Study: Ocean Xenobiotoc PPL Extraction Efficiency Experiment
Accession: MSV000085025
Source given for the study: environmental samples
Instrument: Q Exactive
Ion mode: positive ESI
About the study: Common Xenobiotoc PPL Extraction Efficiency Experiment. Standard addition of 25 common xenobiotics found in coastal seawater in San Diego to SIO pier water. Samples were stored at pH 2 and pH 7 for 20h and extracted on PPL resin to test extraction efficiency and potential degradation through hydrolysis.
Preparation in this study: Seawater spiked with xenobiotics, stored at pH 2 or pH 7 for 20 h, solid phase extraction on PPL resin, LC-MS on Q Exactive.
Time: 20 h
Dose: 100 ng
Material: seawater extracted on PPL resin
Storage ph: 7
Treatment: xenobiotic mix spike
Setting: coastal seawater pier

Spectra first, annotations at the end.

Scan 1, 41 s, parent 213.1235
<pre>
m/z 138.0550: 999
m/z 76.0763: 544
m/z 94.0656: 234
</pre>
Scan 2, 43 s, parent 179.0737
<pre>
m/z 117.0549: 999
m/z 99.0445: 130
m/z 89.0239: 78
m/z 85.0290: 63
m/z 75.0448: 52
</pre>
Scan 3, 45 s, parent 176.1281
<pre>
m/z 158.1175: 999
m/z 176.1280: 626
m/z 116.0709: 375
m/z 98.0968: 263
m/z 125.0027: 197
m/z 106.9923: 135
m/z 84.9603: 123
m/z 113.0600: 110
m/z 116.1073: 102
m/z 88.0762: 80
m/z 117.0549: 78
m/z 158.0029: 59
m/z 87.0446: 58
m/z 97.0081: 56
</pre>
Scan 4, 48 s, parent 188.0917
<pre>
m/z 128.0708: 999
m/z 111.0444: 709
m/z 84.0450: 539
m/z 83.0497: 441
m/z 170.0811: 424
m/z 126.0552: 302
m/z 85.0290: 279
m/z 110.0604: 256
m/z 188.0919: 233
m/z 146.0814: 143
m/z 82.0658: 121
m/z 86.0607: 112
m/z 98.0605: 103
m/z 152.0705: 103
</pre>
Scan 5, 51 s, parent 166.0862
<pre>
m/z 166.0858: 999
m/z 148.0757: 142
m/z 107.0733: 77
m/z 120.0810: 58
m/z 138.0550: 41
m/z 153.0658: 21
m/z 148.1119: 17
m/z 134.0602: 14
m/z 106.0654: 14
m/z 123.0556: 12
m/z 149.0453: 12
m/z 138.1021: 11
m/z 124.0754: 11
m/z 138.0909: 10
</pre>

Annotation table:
1 (213.1235): The ion is C10H17N2O3+. This ion alone may not settle the call.
Annotated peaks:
  138.0550 C7H8NO2+
  94.0656 C6H8N+
  76.0763 C3H10NO+
2 (179.0737): (4-carboxy-3-hydroxybutyl)-dimethylsulfanium, C[S+](C)CCC(O)CC(=O)O or a close isomer (C7H15O3S, [M]+).
Annotated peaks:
  117.0549 C5H9O3+
  99.0445 C5H7O2+
  89.0239 C3H5O3+
  85.0290 C4H5O2+
  75.0448 C3H7O2+
3 (176.1281): Likely formula C8H17NO3 ([M+H]+, ion C8H18NO3+).
Annotated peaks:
  176.1280 C8H18NO3+ (precursor)
  158.1175 C8H16NO2+
  117.0549 C5H9O3+
  116.1073 C6H14NO+
  116.0709 C5H10NO2+
  113.0600 C6H9O2+
  98.0968 C6H12N+
  88.0762 C4H10NO+
  87.0446 C4H7O2+
Ranked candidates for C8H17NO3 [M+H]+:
  Desosamine, CC(O)CC(C(O)C=O)N(C)C 26%
  something else 74%
4 (188.0917): The ion is C8H14NO4+. Class: Organooxygen compounds.
Annotated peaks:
  188.0919 C8H14NO4+ (precursor)
  170.0811 C8H12NO3+
  152.0705 C8H10NO2+
  146.0814 C6H12NO3+
  128.0708 C6H10NO2+
  126.0552 C6H8NO2+
  111.0444 C6H7O2+
  110.0604 C6H8NO+
  98.0605 C5H8NO+
  86.0607 C4H8NO+
  85.0290 C4H5O2+
  84.0450 C4H6NO+
  83.0497 C5H7O+
  82.0658 C5H8N+
5 (166.0862): Likely formula C9H11NO2 ([M+H]+, ion C9H12NO2+).
Annotated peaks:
  166.0858 C9H12NO2+ (precursor)
  148.0757 C9H10NO+
  138.0909 C8H12NO+
  138.0550 C7H8NO2+
  134.0602 C8H8NO+
  124.0754 C7H10NO+
  120.0810 C8H10N+
  107.0733 C7H9N+•
  106.0654 C7H8N+
